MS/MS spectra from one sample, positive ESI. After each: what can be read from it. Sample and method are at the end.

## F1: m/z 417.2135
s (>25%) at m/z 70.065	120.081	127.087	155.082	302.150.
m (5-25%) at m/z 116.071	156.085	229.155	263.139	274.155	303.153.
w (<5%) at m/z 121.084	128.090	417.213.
C21H29N4O5+; most likely C21H28N4O5 as [M+H]+. No structure assigned. Class: Polypeptides. (p = 1.00). Retention 226 s.
Fragment ions: 70.065 = C4H8N+; 116.071 = C5H10NO2+; 120.081 = C8H10N+; 127.087 = C6H11N2O+; 155.082 = C7H11N2O2+; 229.155 = C11H21N2O3+ loss of C10H8N2O2; 263.139 = C14H19N2O3+ loss of C7H10N2O2; 274.155 = C15H20N3O2+ loss of C6H9NO3; 302.150 = C16H20N3O3+ loss of C5H9NO2; 417.213 = precursor
Possible structures for C21H28N4O5 [M+H]+ (probability): NCC(=O)N1CCCC1C(=O)NC(Cc1ccccc1)C(=O)N1CCCC1C(=O)O (in silico), p=0.21; other, p=0.79

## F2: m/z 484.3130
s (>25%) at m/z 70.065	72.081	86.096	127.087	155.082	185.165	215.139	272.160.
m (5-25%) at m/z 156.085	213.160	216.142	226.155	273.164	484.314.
C23H42N5O6+; most likely C23H41N5O6 as [M+H]+. No structure assigned. (p = 1.00). Retention 223 s.
Fragment ions: 70.065 = C4H8N+; 72.081 = C4H10N+; 86.096 = C5H12N+; 127.087 = C6H11N2O+; 155.082 = C7H11N2O2+; 185.165 = C10H21N2O+; 213.160 = C11H21N2O2+; 215.139 = C10H19N2O3+; 226.155 = C11H20N3O2+; 272.160 = C12H22N3O4+; 484.314 = precursor
Possible structures for C23H41N5O6 [M+H]+ (probability): CC(C)CC(NC(=O)C(N)C(C)C)C(=O)NCC(=O)N1CCCC1C(=O)NC(C(=O)O)C(C)C, p=0.47; CCC(C)C(NC(=O)C(N)C(C)C)C(=O)NCC(=O)N1CCCC1C(=O)NC(C(=O)O)C(C)C (in silico), p=0.04; CCC(C)C(N)C(=O)NC(C(=O)NCC(=O)N1CCCC1C(=O)NC(C(=O)O)C(C)C)C(C)C (in silico), p=0.04; other, p=0.45

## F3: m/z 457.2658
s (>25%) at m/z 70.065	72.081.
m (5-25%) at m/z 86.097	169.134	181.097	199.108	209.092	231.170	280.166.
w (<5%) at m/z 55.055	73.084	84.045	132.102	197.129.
C21H37N4O7+; most likely C21H36N4O7 as [M+H]+. No structure assigned. Class: Polypeptides. (p = 1.00). Retention 215 s.
Fragment ions: 70.065 = C4H8N+; 72.081 = C4H10N+; 86.097 = C5H12N+; 132.102 = C6H14NO2+; 169.134 = C9H17N2O+; 181.097 = C9H13N2O2+; 199.108 = C9H15N2O3+; 209.092 = C10H13N2O3+; 231.170 = C11H23N2O3+; 280.166 = C14H22N3O3+ loss of C7H15NO4
Possible structures for C21H36N4O7 [M+H]+ (probability): CC(C)CC(NC(=O)C(NC(=O)C1CCCN1C(=O)C(N)CCC(=O)O)C(C)C)C(=O)O (in silico), p=0.13; CCC(C)C(NC(=O)C(NC(=O)C1CCCN1C(=O)C(N)CCC(=O)O)C(C)C)C(=O)O (in silico), p=0.06; other, p=0.81

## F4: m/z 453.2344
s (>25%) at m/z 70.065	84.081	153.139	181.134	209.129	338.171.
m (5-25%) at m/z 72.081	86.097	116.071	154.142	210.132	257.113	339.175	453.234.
C21H33N4O7+; most likely C21H32N4O7 as [M+H]+. No structure assigned. Class: Polypeptides. (p = 0.92). Retention 175 s.
Fragment ions: 70.065 = C4H8N+; 72.081 = C4H10N+; 84.081 = C5H10N+; 86.097 = C5H12N+; 116.071 = C5H10NO2+; 153.139 = C9H17N2+; 181.134 = C10H17N2O+; 209.129 = C11H17N2O2+; 257.113 = C11H17N2O5+ loss of C10H16N2O2; 338.171 = C16H24N3O5+ loss of C5H9NO2; 453.234 = precursor

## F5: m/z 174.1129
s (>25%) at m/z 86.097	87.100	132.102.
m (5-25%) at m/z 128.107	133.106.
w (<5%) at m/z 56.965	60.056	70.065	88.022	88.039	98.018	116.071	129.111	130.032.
Neutral formula C8H15NO3 ([M+H]+); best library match N-acetyl-l-leucine, SMILES CC(=O)NC(CC(C)C)C(=O)O. Stereochemistry is not determined. Retention 217 s.
Fragment ions: 86.097 = C5H12N+ loss of C3H4O3; 128.107 = C7H14NO+ loss of CH2O2; 132.102 = C6H14NO2+ loss of C2H2O

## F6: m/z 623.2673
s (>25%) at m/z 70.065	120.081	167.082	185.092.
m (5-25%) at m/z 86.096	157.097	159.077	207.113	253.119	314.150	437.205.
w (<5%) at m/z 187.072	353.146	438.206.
C27H39N6O11+; most likely C27H38N6O11 as [M+H]+. No structure assigned. Class: Polypeptides. (p = 0.99). Retention 190 s.
Fragment ions: 70.065 = C4H8N+; 86.096 = C5H12N+; 120.081 = C8H10N+; 157.097 = C7H13N2O2+; 159.077 = C6H11N2O3+; 167.082 = C8H11N2O2+; 185.092 = C8H13N2O3+; 187.072 = C7H11N2O4+; 207.113 = C11H15N2O2+; 253.119 = C12H17N2O4+; 314.150 = C17H20N3O3+

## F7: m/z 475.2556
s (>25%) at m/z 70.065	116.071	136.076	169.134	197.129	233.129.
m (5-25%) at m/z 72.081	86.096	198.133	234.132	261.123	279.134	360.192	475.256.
C24H35N4O6+; most likely C24H34N4O6 as [M+H]+. No structure assigned. (p = 1.00). Retention 203 s.
Fragment ions: 70.065 = C4H8N+; 72.081 = C4H10N+; 86.096 = C5H12N+; 116.071 = C5H10NO2+; 136.076 = C8H10NO+; 169.134 = C9H17N2O+; 197.129 = C10H17N2O2+; 233.129 = C13H17N2O2+; 261.123 = C14H17N2O3+; 279.134 = C14H19N2O4+ loss of C10H16N2O2; 360.192 = C19H26N3O4+ loss of C5H9NO2; 475.256 = precursor
Possible structures for C24H34N4O6 [M+H]+ (probability): CC(C)C(N)C(=O)N1CCCC1C(=O)NC(Cc1ccc(O)cc1)C(=O)N1CCCC1C(=O)O (in silico), p=0.22; other, p=0.78

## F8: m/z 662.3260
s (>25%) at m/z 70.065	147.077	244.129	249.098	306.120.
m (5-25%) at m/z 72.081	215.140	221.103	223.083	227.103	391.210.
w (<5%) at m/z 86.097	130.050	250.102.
C29H44N9O9+; most likely C29H43N9O9 as [M+H]+. No structure assigned. Class: Polypeptides. (p = 0.93). Retention 182 s.
Fragment ions: 70.065 = C4H8N+; 72.081 = C4H10N+; 86.097 = C5H12N+; 130.050 = C5H8NO3+; 147.077 = C5H11N2O3+; 215.140 = C10H19N2O3+; 227.103 = C10H15N2O4+; 244.129 = C10H18N3O4+
Possible structures for C29H43N9O9 [M+H]+ (probability): CCC(C)C(NC(=O)CNC(=O)C(Cc1cnc[nH]1)NC(=O)C1CCC(=O)N1)C(=O)N1CCCC1C(=O)NC(CCC(N)=O)C(=O)O (in silico), p=0.08; CC(C)CC(NC(=O)CNC(=O)C(Cc1cnc[nH]1)NC(=O)C1CCC(=O)N1)C(=O)N1CCCC1C(=O)NC(CCC(N)=O)C(=O)O (in silico), p=0.03; other, p=0.89

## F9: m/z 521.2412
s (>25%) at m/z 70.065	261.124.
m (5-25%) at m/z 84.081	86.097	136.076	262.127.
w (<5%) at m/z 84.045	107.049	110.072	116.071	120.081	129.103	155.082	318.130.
Ion formula C28H33N4O6+; adduct and structure open. Class: Carboxylic acids and derivatives. (p = 1.00). Retention 177 s.
Fragment ions: 70.065 = C4H8N+; 84.081 = C5H10N+; 86.097 = C5H12N+; 136.076 = C8H10NO+; 155.082 = C7H11N2O2+; 261.124 = C14H17N2O3+

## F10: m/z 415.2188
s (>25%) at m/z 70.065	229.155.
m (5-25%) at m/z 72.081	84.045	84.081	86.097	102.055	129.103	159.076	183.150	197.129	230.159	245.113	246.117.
C18H31N4O7+; most likely C18H30N4O7 as [M+H]+. No structure assigned. (p = 0.99). Retention 169 s.
Fragment ions: 70.065 = C4H8N+; 72.081 = C4H10N+; 84.045 = C4H6NO+; 84.081 = C5H10N+; 86.097 = C5H12N+; 102.055 = C4H8NO2+; 129.103 = C6H13N2O+; 159.076 = C6H11N2O3+; 183.150 = C10H19N2O+; 197.129 = C10H17N2O2+; 229.155 = C11H21N2O3+ loss of C7H10N2O4; 245.113 = C10H17N2O5+ loss of C8H14N2O2

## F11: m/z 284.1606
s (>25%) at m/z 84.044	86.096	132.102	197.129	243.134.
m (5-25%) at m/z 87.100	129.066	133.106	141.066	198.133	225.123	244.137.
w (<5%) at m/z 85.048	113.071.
Ion formula C13H22N3O4+; adduct and structure open. This ion alone may not settle the call. (p = 0.97). Retention 208 s.
Fragment ions: 84.044 = C4H6NO+; 86.096 = C5H12N+ loss of C8H10N2O4; 129.066 = C5H9N2O2+ loss of C8H13NO2; 132.102 = C6H14NO2+ loss of C7H8N2O2; 141.066 = C6H9N2O2+ loss of C7H13NO2; 197.129 = C10H17N2O2+ loss of C3H5NO2; 225.123 = C11H17N2O3+ loss of C2H5NO; 243.134 = C11H19N2O4+ loss of C2H3N

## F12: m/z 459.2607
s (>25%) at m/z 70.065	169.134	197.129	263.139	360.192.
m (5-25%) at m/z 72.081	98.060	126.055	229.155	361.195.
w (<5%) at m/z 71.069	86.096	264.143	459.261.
C24H35N4O5+; most likely C24H34N4O5 as [M+H]+. No structure assigned. (p = 0.99). Retention 238 s.
Fragment ions: 70.065 = C4H8N+; 72.081 = C4H10N+; 98.060 = C5H8NO+; 126.055 = C6H8NO2+; 169.134 = C9H17N2O+; 197.129 = C10H17N2O2+; 229.155 = C11H21N2O3+; 263.139 = C14H19N2O3+ loss of C10H16N2O2; 360.192 = C19H26N3O4+ loss of C5H9NO; 459.261 = precursor
Possible structures for C24H34N4O5 [M+H]+ (probability): CC(C)C(N)C(=O)N1CCCC1C(=O)N1CCCC1C(=O)NC(Cc1ccccc1)C(=O)O (in silico), p=0.22; other, p=0.78

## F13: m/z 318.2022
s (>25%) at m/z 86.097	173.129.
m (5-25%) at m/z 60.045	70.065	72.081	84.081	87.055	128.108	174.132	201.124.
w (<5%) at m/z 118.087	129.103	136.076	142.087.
C14H28N3O5+; most likely C14H27N3O5 as [M+H]+. No structure assigned. Class: Carboxylic acids and derivatives. (p = 0.99). Retention 173 s.
Fragment ions: 60.045 = C2H6NO+; 70.065 = C4H8N+; 72.081 = C4H10N+; 84.081 = C5H10N+; 86.097 = C5H12N+; 87.055 = C3H7N2O+; 128.108 = C7H14NO+ loss of C7H14N2O4; 173.129 = C8H17N2O2+ loss of C6H11NO3; 201.124 = C9H17N2O3+ loss of C5H11NO2
Possible structures for C14H27N3O5 [M+H]+ (probability): Ser-Ile-Val, CCC(C)C(NC(=O)C(N)CO)C(=O)NC(C(=O)O)C(C)C, p=0.35; Ser-Leu-Val, CC(C)CC(NC(=O)C(N)CO)C(=O)NC(C(=O)O)C(C)C, p=0.11; other, p=0.54

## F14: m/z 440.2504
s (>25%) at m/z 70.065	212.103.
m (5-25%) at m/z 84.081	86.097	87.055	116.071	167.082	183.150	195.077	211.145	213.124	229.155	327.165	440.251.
C20H34N5O6+; most likely C20H33N5O6 as [M+H]+. No structure assigned. (p = 0.97). Retention 170 s.
Fragment ions: 70.065 = C4H8N+; 84.081 = C5H10N+; 86.097 = C5H12N+; 87.055 = C3H7N2O+; 116.071 = C5H10NO2+; 167.082 = C8H11N2O2+; 183.150 = C10H19N2O+; 195.077 = C9H11N2O3+; 211.145 = C11H19N2O2+; 212.103 = C9H14N3O3+; 213.124 = C10H17N2O3+; 229.155 = C11H21N2O3+; 440.251 = precursor

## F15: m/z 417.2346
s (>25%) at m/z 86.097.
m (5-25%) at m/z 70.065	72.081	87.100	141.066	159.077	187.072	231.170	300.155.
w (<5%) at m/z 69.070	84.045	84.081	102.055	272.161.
C18H33N4O7+; most likely C18H32N4O7 as [M+H]+. No structure assigned. (p = 0.96). Retention 187 s.
Fragment ions: 70.065 = C4H8N+; 72.081 = C4H10N+; 86.097 = C5H12N+; 102.055 = C4H8NO2+; 141.066 = C6H9N2O2+; 159.077 = C6H11N2O3+; 187.072 = C7H11N2O4+; 231.170 = C11H23N2O3+ loss of C7H10N2O4; 300.155 = C13H22N3O5+ loss of C5H11NO2

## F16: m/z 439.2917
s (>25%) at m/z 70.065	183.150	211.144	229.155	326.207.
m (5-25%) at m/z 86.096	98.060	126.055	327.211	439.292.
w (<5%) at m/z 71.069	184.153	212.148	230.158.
C22H39N4O5+; most likely C22H38N4O5 as [M+H]+. No structure assigned. Class: Polypeptides. (p = 1.00). Retention 240 s.
Fragment ions: 70.065 = C4H8N+; 86.096 = C5H12N+; 98.060 = C5H8NO+; 126.055 = C6H8NO2+; 183.150 = C10H19N2O+; 211.144 = C11H19N2O2+; 229.155 = C11H21N2O3+; 326.207 = C16H28N3O4+ loss of C6H11NO; 439.292 = precursor
Possible structures for C22H38N4O5 [M+H]+ (probability): CC(C)CC(N)C(=O)N1CCCC1C(=O)N1CCCC1C(=O)NC(CC(C)C)C(=O)O, p=0.04; CCC(C)C(NC(=O)C1CCCN1C(=O)C1CCCN1C(=O)C(N)CC(C)C)C(=O)O (in silico), p=0.04; CCC(C)C(N)C(=O)N1CCCC1C(=O)N1CCCC1C(=O)NC(C(=O)O)C(C)CC (in silico), p=0.03; CCC(C)C(N)C(=O)N1CCCC1C(=O)N1CCCC1C(=O)NC(CC(C)C)C(=O)O (in silico), p=0.03; other, p=0.86

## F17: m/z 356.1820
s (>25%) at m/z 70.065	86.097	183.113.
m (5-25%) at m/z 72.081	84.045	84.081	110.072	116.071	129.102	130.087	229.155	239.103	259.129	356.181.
C16H26N3O6+; most likely C16H25N3O6 as [M+H]+. No structure assigned. (p = 0.91). Retention 158 s.
Fragment ions: 70.065 = C4H8N+; 72.081 = C4H10N+; 84.045 = C4H6NO+; 84.081 = C5H10N+; 86.097 = C5H12N+; 110.072 = C5H8N3+; 116.071 = C5H10NO2+; 129.102 = C6H13N2O+; 130.087 = C6H12NO2+; 183.113 = C9H15N2O2+ loss of C7H11NO4; 229.155 = C11H21N2O3+ loss of C5H5NO3; 239.103 = C11H15N2O4+ loss of C5H11NO2; 259.129 = C11H19N2O5+ loss of C5H7NO; 356.181 = precursor

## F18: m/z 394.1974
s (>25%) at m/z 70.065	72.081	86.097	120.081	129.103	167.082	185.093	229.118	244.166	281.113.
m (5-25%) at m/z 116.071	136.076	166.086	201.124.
C19H28N3O6+; most likely C19H27N3O6 as [M+H]+. No structure assigned. (p = 0.99). Retention 218 s.
Fragment ions: 70.065 = C4H8N+; 72.081 = C4H10N+; 86.097 = C5H12N+; 116.071 = C5H10NO2+; 120.081 = C8H10N+; 129.103 = C6H13N2O+; 136.076 = C8H10NO+; 166.086 = C9H12NO2+; 167.082 = C8H11N2O2+; 185.093 = C8H13N2O3+; 201.124 = C9H17N2O3+ loss of C10H11NO3; 229.118 = C10H17N2O4+ loss of C9H11NO2; 244.166 = C11H22N3O3+ loss of C8H6O3; 281.113 = C13H17N2O5+ loss of C6H11NO

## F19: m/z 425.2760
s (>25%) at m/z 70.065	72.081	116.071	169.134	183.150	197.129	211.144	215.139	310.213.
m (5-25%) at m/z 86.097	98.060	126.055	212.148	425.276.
C21H37N4O5+; most likely C21H36N4O5 as [M+H]+. No structure assigned. (p = 1.00). Retention 229 s.
Fragment ions: 70.065 = C4H8N+; 72.081 = C4H10N+; 86.097 = C5H12N+; 98.060 = C5H8NO+; 116.071 = C5H10NO2+; 126.055 = C6H8NO2+; 169.134 = C9H17N2O+; 183.150 = C10H19N2O+; 197.129 = C10H17N2O2+; 211.144 = C11H19N2O2+; 215.139 = C10H19N2O3+; 310.213 = C16H28N3O3+ loss of C5H9NO2; 425.276 = precursor
Possible structures for C21H36N4O5 [M+H]+ (probability): CC(C)CC(N)C(=O)N1CCCC1C(=O)NC(C(=O)N1CCCC1C(=O)O)C(C)C (in silico), p=0.11; CCC(C)C(N)C(=O)N1CCCC1C(=O)NC(C(=O)N1CCCC1C(=O)O)C(C)C (in silico), p=0.03; other, p=0.86

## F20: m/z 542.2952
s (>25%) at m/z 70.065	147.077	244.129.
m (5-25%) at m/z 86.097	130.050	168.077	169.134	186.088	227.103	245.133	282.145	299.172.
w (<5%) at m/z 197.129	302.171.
C23H40N7O8+; most likely C23H39N7O8 as [M+H]+. No structure assigned. Class: Polypeptides. (p = 0.99). Retention 164 s.
Fragment ions: 70.065 = C4H8N+; 86.097 = C5H12N+; 130.050 = C5H8NO3+; 147.077 = C5H11N2O3+; 168.077 = C7H10N3O2+; 169.134 = C9H17N2O+; 186.088 = C7H12N3O3+; 227.103 = C10H15N2O4+; 244.129 = C10H18N3O4+; 282.145 = C13H20N3O4+
Possible structures for C23H39N7O8 [M+H]+ (probability): CC(C)CC(NC(=O)CNC(=O)C(N)CCC(N)=O)C(=O)N1CCCC1C(=O)NC(CCC(N)=O)C(=O)O (in silico), p=0.10; CCC(C)C(NC(=O)CNC(=O)C(N)CCC(N)=O)C(=O)N1CCCC1C(=O)NC(CCC(N)=O)C(=O)O (in silico), p=0.03; other, p=0.87

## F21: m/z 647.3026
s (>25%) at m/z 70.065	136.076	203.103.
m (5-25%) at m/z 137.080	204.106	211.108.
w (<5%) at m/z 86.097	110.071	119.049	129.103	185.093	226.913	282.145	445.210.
Ion formula C30H43N6O10+; adduct and structure open. Class: Polypeptides. (p = 0.99). Retention 243 s.
Fragment ions: 70.065 = C4H8N+; 136.076 = C8H10NO+; 203.103 = C8H15N2O4+; 211.108 = C10H15N2O3+

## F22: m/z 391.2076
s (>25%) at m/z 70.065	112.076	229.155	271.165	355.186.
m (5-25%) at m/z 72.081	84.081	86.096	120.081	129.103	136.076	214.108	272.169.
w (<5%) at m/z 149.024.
C17H31N2O8+; most likely C17H30N2O8 as [M+H]+. No structure assigned. Class: Carboxylic acids and derivatives. (p = 0.92). Retention 218 s.
Fragment ions: 70.065 = C4H8N+; 72.081 = C4H10N+; 84.081 = C5H10N+; 86.096 = C5H12N+; 112.076 = C6H10NO+; 120.081 = C8H10N+; 129.103 = C6H13N2O+; 136.076 = C8H10NO+; 149.024 = C8H5O3+; 214.108 = C10H16NO4+ loss of C7H15NO4; 229.155 = C11H21N2O3+ loss of C6H10O5; 271.165 = C13H23N2O4+ loss of C4H8O4; 355.186 = C17H27N2O6+ loss of 2 H2O

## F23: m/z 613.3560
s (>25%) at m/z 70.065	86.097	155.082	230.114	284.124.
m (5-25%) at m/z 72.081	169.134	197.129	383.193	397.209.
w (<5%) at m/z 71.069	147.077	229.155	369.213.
C28H49N6O9+; most likely C28H48N6O9 as [M+H]+. No structure assigned. (p = 0.94). Retention 228 s.
Fragment ions: 70.065 = C4H8N+; 72.081 = C4H10N+; 86.097 = C5H12N+; 155.082 = C7H11N2O2+; 169.134 = C9H17N2O+; 197.129 = C10H17N2O2+; 229.155 = C11H21N2O3+; 230.114 = C9H16N3O4+; 284.124 = C12H18N3O5+; 383.193 = C17H27N4O6+; 397.209 = C18H29N4O6+

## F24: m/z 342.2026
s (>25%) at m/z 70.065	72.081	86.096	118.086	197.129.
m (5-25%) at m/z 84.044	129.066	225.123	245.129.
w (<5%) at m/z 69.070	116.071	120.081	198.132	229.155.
Ion formula C16H28N3O5+; adduct and structure open. (p = 0.99). Retention 241 s.
Fragment ions: 70.065 = C4H8N+; 72.081 = C4H10N+; 84.044 = C4H6NO+; 86.096 = C5H12N+; 118.086 = C5H12NO2+; 129.066 = C5H9N2O2+; 197.129 = C10H17N2O2+ loss of C6H11NO3; 225.123 = C11H17N2O3+ loss of C5H11NO2; 245.129 = C14H17N2O2+ loss of C2H11NO3

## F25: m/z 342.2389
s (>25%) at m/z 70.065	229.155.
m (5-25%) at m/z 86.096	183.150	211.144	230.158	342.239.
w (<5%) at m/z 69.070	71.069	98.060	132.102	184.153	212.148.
[M+H]+, C17H31N3O4, CCC(C)C(N)C(=O)N1CCCC1C(=O)NC(C(=O)O)C(C)CC, diprotin A [level 2] Isomers are not excluded. Retention 220 s.
Fragment ions: 70.065 = C4H8N+; 86.096 = C5H12N+; 98.060 = C5H8NO+; 132.102 = C6H14NO2+; 183.150 = C10H19N2O+ loss of C7H13NO3; 211.144 = C11H19N2O2+ loss of C6H13NO2; 229.155 = C11H21N2O3+ loss of C6H11NO; 342.239 = precursor

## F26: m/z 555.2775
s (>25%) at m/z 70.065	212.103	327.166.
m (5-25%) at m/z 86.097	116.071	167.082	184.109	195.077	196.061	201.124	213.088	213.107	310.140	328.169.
C24H39N6O9+; most likely C24H38N6O9 as [M+H]+. No structure assigned. Class: Polypeptides. (p = 1.00). Retention 190 s.
Fragment ions: 70.065 = C4H8N+; 86.097 = C5H12N+; 116.071 = C5H10NO2+; 167.082 = C8H11N2O2+; 184.109 = C8H14N3O2+; 195.077 = C9H11N2O3+; 201.124 = C9H17N2O3+; 212.103 = C9H14N3O3+; 213.088 = C9H13N2O4+; 310.140 = C14H20N3O5+
Possible structures for C24H38N6O9 [M+H]+ (probability): CCC(C)C(NC(=O)C(N)CC(=O)O)C(=O)N1CCCC1C(=O)NC(CC(N)=O)C(=O)N1CCCC1C(=O)O (in silico), p=0.19; other, p=0.81

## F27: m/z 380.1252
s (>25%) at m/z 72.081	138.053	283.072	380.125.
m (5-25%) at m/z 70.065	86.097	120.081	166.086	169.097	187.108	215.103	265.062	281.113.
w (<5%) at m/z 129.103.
Ion formula C15H23N3NaO5S+; adduct and structure open. This ion alone may not settle the call. (p = 0.93). Retention 212 s.
Fragment ions: 70.065 = C4H8N+; 72.081 = C4H10N+; 86.097 = C5H12N+; 120.081 = C8H10N+; 129.103 = C6H13N2O+; 138.053 = C5H9NNaO2+; 166.086 = C9H12NO2+; 169.097 = C8H13N2O2+; 187.108 = C8H15N2O3+ loss of C7H8NNaO2S; 215.103 = C9H15N2O4+ loss of C6H8NNaOS; 265.062 = C10H14N2NaO3S+ loss of C5H9NO2; 281.113 = C13H17N2O5+ loss of C2H6NNaS; 283.072 = C10H16N2NaO4S+ loss of C5H7NO; 380.125 = precursor

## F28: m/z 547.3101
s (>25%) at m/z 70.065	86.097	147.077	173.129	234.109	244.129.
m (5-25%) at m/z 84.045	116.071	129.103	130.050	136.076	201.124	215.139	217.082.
C23H43N6O9+; most likely C23H42N6O9 as [M+H]+. No structure assigned. (p = 0.93). Retention 184 s.
Fragment ions: 70.065 = C4H8N+; 84.045 = C4H6NO+; 86.097 = C5H12N+; 116.071 = C5H10NO2+; 129.103 = C6H13N2O+; 130.050 = C5H8NO3+; 136.076 = C8H10NO+; 147.077 = C5H11N2O3+; 173.129 = C8H17N2O2+; 201.124 = C9H17N2O3+; 215.139 = C10H19N2O3+; 217.082 = C8H13N2O5+; 234.109 = C8H16N3O5+; 244.129 = C10H18N3O4+

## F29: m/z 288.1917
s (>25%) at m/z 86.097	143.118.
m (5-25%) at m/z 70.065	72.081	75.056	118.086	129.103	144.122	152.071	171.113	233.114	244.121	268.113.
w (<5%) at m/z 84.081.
C13H26N3O4+; most likely C13H25N3O4 as [M+H]+. No structure assigned. (p = 0.96). Retention 172 s.
Fragment ions: 70.065 = C4H8N+; 72.081 = C4H10N+; 75.056 = C2H7N2O+; 84.081 = C5H10N+; 86.097 = C5H12N+; 118.086 = C5H12NO2+ loss of C8H14N2O2; 129.103 = C6H13N2O+ loss of C7H13NO3; 143.118 = C7H15N2O+ loss of C6H11NO3; 152.071 = C8H10NO2+ loss of C5H16N2O2; 171.113 = C8H15N2O2+ loss of C5H11NO2
Possible structures for C13H25N3O4 [M+H]+ (probability): Gly-Ile-Val, CCC(C)C(NC(=O)CN)C(=O)NC(C(=O)O)C(C)C, p=0.23; Gly-Leu-Val, CC(C)CC(NC(=O)CN)C(=O)NC(C(=O)O)C(C)C, p=0.07; other, p=0.70

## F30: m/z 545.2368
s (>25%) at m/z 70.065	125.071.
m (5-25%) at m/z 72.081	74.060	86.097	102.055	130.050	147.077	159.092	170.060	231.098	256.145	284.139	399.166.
C25H33N6O8+; most likely C25H32N6O8 as [M+H]+. No structure assigned. Class: Polypeptides. (p = 0.97). Retention 169 s.
Fragment ions: 70.065 = C4H8N+; 72.081 = C4H10N+; 74.060 = C3H8NO+; 86.097 = C5H12N+; 102.055 = C4H8NO2+; 125.071 = C6H9N2O+; 130.050 = C5H8NO3+; 147.077 = C5H11N2O3+; 159.092 = C10H11N2+; 170.060 = C11H8NO+; 231.098 = C9H15N2O5+; 256.145 = C15H18N3O+; 284.139 = C16H18N3O2+; 399.166 = C20H23N4O5+ loss of C5H10N2O3
Possible structures for C25H32N6O8 [M+H]+ (probability): NC(=O)CCC(NC(=O)C(CC(=O)O)NC(=O)C(Cc1c[nH]c2ccccc12)NC(=O)C1CCCN1)C(=O)O (in silico), p=0.22; other, p=0.78

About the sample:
Organism: Staphylococcus aureus
Acquired on: Q Exactive
Preparation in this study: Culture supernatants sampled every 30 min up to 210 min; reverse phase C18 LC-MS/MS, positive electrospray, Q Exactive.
Sample: medium: RPMI + 10% LB; material: culture supernatant; method: C18 reverse phase, positive mode, Q Exactive; time: 150 min
Dataset: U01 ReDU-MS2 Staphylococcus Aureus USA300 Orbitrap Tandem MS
